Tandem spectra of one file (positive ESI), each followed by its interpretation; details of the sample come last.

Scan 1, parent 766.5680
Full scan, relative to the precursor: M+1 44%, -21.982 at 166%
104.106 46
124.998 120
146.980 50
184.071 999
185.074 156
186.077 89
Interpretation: Ion formula C44H81NO7P+; adduct and structure open. Class: Glycerophospholipids. (p = 1.00). RT = 2.3 min CE 59.
Peak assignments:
104.106: C5H14NO+
124.998: C2H6O4P+
184.071: C5H15NO4P+

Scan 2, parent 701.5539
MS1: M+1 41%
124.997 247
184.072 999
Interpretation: sphingomyelin; SM 34:2;O2; C39H77N2O6P; [M+H]+. RT = 2.4 min CE 54.
Peak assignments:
124.997: C4HN2O3+
184.072: C5H15NO4P+

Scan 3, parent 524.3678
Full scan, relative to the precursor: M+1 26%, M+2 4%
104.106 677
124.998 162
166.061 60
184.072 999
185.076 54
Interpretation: Lipid: LPC 18:0 (C26H54NO7P, [M+H]+). The spectrum gives chain length, not branching or attachment site. RT = 2.5 min CE 39.
Peak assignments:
104.106: C5H14NO+
124.998: C2H6O4P+
166.061: C5H13NO3P+
184.072: C5H15NO4P+

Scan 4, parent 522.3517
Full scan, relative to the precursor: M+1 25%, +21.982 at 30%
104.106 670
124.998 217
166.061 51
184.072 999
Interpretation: lysophosphatidylcholine; LPC 18:1; C26H52NO7P; [M+H]+. The chain is known only by its carbons and double bonds. RT = 2.5 min CE 39.
Peak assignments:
104.106: C5H14NO+
124.998: C2H6O4P+
166.061: C5H13NO3P+
184.072: C5H15NO4P+

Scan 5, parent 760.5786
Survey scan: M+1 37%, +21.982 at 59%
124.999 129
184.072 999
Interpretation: [M+H]+ of PC 34:1, C42H82NO8P (rule-based lipid annotation). RT = 2.6 min CE 58.
Peak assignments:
124.999: C2H6O4P+
184.072: C5H15NO4P+

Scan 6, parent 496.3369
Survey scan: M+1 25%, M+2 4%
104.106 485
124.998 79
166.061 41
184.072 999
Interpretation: LPC 16:0, C24H50NO7P, [M+H]+; lysophosphatidylcholine by its class-specific fragments. RT = 2.7 min CE 37.
Peak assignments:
104.106: C5H14NO+
124.998: C2H6O4P+
166.061: C5H13NO3P+
184.072: C5H15NO4P+

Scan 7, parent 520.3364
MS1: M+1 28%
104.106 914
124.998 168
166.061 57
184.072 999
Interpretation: Lipid: LPC 18:2 (C26H50NO7P, [M+H]+). The chain is known only by its carbons and double bonds. RT = 2.7 min CE 39.
Peak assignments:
104.106: C5H14NO+
124.998: C2H6O4P+
166.061: C5H13NO3P+
184.072: C5H15NO4P+

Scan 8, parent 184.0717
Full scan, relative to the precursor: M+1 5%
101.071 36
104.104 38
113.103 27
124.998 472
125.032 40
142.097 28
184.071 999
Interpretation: Ion formula C5H15NO4P+; adduct and structure open. May be an in-source fragment. (p = 0.97). RT = 2.7 min CE 12.
Peak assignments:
124.998: C2H6O4P+ (loss of C3H9N)
184.071: C5H15NO4P+ precursor

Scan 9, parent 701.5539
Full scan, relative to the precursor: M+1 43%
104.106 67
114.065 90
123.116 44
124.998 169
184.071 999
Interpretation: [M+H]+ of SM 34:2;O2, C39H77N2O6P (rule-based lipid annotation). Sum composition; the individual chains are not resolved. RT = 2.7 min CE 54.
Peak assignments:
104.106: C5H14NO+
123.116: C9H15+
184.071: C5H15NO4P+

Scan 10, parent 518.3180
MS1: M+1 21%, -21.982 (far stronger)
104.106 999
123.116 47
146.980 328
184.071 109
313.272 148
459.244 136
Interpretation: Tentative: LPC 16:0 (C24H50NO7P, [M+Na]+). (lysophosphatidylcholine). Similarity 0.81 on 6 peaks. RT = 3.0 min CE 39.
Peak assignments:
104.106: C5H14NO+
146.980: C2H5NaO4P+
313.272: C19H37O3+
459.244: C21H41NaO7P+ (loss of C3H9N)

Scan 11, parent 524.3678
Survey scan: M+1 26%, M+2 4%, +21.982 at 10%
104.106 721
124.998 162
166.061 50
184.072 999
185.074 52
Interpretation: Lipid: LPC 18:0 (C26H54NO7P, [M+H]+). RT = 3.0 min CE 39.
Peak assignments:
104.106: C5H14NO+
124.998: C2H6O4P+
166.061: C5H13NO3P+
184.072: C5H15NO4P+

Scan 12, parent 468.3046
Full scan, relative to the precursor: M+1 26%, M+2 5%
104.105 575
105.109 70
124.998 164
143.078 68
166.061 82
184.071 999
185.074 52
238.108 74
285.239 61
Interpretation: Fragments are those of a lysophosphatidylcholine. Mass fits LPC 14:0, C22H46NO7P, as [M+H]+. RT = 3.2 min CE 35.
Peak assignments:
104.105: C5H14NO+
124.998: C2H6O4P+
166.061: C5H13NO3P+
184.071: C5H15NO4P+
285.239: C17H33O3+

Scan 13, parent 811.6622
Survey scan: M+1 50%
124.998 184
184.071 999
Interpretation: Likely formula C47H91N2O6P ([M+H]+, ion C47H92N2O6P+). Class: Sphingolipids. (p = 0.95). RT = 3.4 min CE 62.
Peak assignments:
184.071: C5H15NO4P+

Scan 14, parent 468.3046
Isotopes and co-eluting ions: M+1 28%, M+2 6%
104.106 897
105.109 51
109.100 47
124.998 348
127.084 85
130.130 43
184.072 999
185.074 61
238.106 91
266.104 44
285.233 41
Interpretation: Fragments are those of a lysophosphatidylcholine. Mass fits LPC 14:0, C22H46NO7P, as [M+H]+. RT = 3.5 min CE 35.
Peak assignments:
104.106: C5H14NO+
109.100: C8H13+
124.998: C2H6O4P+
184.072: C5H15NO4P+

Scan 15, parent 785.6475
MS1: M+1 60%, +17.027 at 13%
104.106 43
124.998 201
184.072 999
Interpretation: Level 3: SM 40:2;O2 | C45H89N2O6P | [M+H]+. Only the total of carbons and double bonds is known. RT = 3.7 min CE 60.
Peak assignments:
104.106: C5H14NO+
124.998: C2H6O4P+
184.072: C5H15NO4P+

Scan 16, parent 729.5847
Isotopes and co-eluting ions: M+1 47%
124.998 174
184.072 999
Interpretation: [M+H]+ of SM 36:2;O2, C41H81N2O6P (rule-based lipid annotation). RT = 3.8 min CE 55.9.
Peak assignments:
184.072: C5H15NO4P+

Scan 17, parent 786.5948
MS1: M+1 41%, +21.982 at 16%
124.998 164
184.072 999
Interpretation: PC 36:2, C44H84NO8P, [M+H]+; phosphatidylcholine by its class-specific fragments. RT = 3.9 min CE 60.
Peak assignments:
124.998: C2H6O4P+
184.072: C5H15NO4P+

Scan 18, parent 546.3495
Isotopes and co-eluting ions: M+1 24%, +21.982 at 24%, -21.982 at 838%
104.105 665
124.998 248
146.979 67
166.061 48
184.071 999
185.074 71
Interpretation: Ion formula C26H54NNaO7P+; adduct and structure open. Class: Glycerophospholipids. Another ion of the same compound would help confirm this. (p = 0.97). RT = 3.9 min CE 41.
Peak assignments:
104.105: C5H14NO+

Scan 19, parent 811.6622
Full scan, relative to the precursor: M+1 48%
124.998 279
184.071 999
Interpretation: Likely formula C47H91N2O6P ([M+H]+, ion C47H92N2O6P+). Class: Sphingolipids. (p = 0.95). RT = 3.9 min CE 62.
Peak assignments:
184.071: C5H15NO4P+

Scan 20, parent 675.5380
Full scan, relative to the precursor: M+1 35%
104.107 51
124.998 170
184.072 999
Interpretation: Fragments are those of a sphingomyelin. Mass fits SM 32:1;O2, C37H75N2O6P, as [M+H]+. RT = 4.1 min CE 52.
Peak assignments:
104.107: C5H14NO+
124.998: C4HN2O3+
184.072: C5H15NO4P+

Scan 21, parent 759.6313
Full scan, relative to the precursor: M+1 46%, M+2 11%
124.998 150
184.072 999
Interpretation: SM 38:1;O2, C43H87N2O6P, [M+H]+; sphingomyelin by its class-specific fragments. RT = 4.2 min CE 58.
Peak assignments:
184.072: C5H15NO4P+

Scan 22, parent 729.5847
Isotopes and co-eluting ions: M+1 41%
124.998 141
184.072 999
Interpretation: [M+H]+ of SM 36:2;O2, C41H81N2O6P (rule-based lipid annotation). RT = 4.3 min CE 55.9.
Peak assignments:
124.998: C2H6O4P+
184.072: C5H15NO4P+

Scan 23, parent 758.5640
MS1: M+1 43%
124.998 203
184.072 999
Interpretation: Lipid: PC 34:2 (C42H80NO8P, [M+H]+). RT = 4.3 min CE 58.
Peak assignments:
124.998: C2H6O4P+
184.072: C5H15NO4P+

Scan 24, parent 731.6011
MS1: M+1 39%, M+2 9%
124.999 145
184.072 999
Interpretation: sphingomyelin; SM 36:1;O2; C41H83N2O6P; [M+H]+. RT = 4.3 min CE 56.
Peak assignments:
124.999: C2H6O4P+
184.072: C5H15NO4P+

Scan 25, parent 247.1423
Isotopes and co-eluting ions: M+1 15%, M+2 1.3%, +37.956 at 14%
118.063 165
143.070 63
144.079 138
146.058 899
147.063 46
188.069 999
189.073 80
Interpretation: Ion formula C14H19N2O2+; adduct and structure open. Class: Carboxylic acids and derivatives. (p = 1.00). RT = 4.5 min CE 17.
Peak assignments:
144.079: C10H10N+
146.058: C9H8NO+
188.069: C11H10NO2+ (loss of C3H9N)

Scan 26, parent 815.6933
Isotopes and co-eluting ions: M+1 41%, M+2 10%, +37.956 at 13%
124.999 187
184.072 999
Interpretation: Fragments are those of a sphingomyelin. Mass fits SM 42:1;O2, C47H95N2O6P, as [M+H]+. Only the total of carbons and double bonds is known. RT = 4.5 min CE 63.
Peak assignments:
124.999: C2H6O4P+
184.072: C5H15NO4P+

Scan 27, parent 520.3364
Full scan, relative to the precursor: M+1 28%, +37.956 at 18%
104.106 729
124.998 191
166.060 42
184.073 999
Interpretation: LPC 18:2, C26H50NO7P, [M+H]+; lysophosphatidylcholine by its class-specific fragments. The chain is known only by its carbons and double bonds. RT = 4.6 min CE 39.
Peak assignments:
104.106: C5H14NO+
124.998: C2H6O4P+

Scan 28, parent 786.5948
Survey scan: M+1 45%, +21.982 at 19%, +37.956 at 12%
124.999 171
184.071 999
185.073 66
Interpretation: Fragments are those of a phosphatidylcholine. Mass fits PC 36:2, C44H84NO8P, as [M+H]+. RT = 4.7 min CE 60.
Peak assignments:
124.999: C2H6O4P+
184.071: C5H15NO4P+

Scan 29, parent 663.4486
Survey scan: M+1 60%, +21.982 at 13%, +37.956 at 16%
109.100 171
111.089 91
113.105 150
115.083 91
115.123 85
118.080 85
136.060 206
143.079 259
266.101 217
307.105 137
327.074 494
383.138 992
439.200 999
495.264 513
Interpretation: Ion formula C42H64O4P+; adduct and structure open. Class: Organic phosphoric acids and derivatives. (p = 0.98). RT = 5.3 min CE 51.
Possible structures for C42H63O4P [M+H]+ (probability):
0.22 Tris(2,4-di-tert-butylphenyl)phosphate, CC(C)(C)c1ccc(OP(=O)(Oc2ccc(C(C)(C)C)cc2C(C)(C)C)Oc2ccc(C(C)(C)C)cc2C(C)(C)C)c(C(C)(C)C)c1
0.78 none of these
Peak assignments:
109.100: C8H13+
327.074: C18H16O4P+
383.138: C22H24O4P+
439.200: C26H32O4P+

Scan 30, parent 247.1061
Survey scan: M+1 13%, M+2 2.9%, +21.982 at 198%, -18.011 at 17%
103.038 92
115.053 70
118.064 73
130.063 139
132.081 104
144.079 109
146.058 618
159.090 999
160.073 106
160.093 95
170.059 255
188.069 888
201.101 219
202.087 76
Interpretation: Putatively N-Acetyltryptophan (C13H14N2O3, [M+H]+): CC(=O)NC(Cc1c[nH]c2ccccc12)C(=O)O No standard was run, so an isomer is possible. Belongs to Organic acids and derivatives > Carboxylic acids and derivatives. RT = 6.1 min CE 17.3.
Peak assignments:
115.053: C9H7+
118.064: C8H8N+ (piece *c1c[nH]c2ccccc12)
130.063: C9H8N+ indolylmethyl (quinolinium)
144.079: C10H10N+
146.058: C9H8NO+
159.090: C10H11N2+ tryptophan immonium
170.059: C11H8NO+ (loss of C2H7NO2)
188.069: C11H10NO2+ (piece *C(Cc1c[nH]c2ccccc12)C(=O)O)
201.101: C12H13N2O+ (loss of CH2O2)

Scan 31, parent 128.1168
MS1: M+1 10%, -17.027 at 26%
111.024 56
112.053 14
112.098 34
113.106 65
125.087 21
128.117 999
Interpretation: Unassigned. RT = 6.3 min CE 8.

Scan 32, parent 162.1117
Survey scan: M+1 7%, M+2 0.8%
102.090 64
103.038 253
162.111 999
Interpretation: Ion formula C7H16NO3+; adduct and structure open. Class: Organonitrogen compounds. (p = 1.00). RT = 6.5 min CE 10.5.
Peak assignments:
102.090: C5H12NO+ (loss of C2H4O2)
103.038: C4H7O3+ (loss of C3H9N)
162.111: C7H16NO3+ precursor

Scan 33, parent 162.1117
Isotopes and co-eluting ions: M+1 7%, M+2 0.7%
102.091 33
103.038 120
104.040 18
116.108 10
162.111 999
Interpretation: Ion formula C7H16NO3+; adduct and structure open. (p = 1.00). RT = 6.9 min CE 10.5.
Peak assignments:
102.091: C5H12NO+ (loss of C2H4O2)
103.038: C4H7O3+ (loss of C3H9N)
162.111: C7H16NO3+ precursor

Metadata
Sample origin: Homo sapiens
Acquired on: Agilent 6550 QTOF
Method: HILIC positive mode
Material: follicular fluid
Sample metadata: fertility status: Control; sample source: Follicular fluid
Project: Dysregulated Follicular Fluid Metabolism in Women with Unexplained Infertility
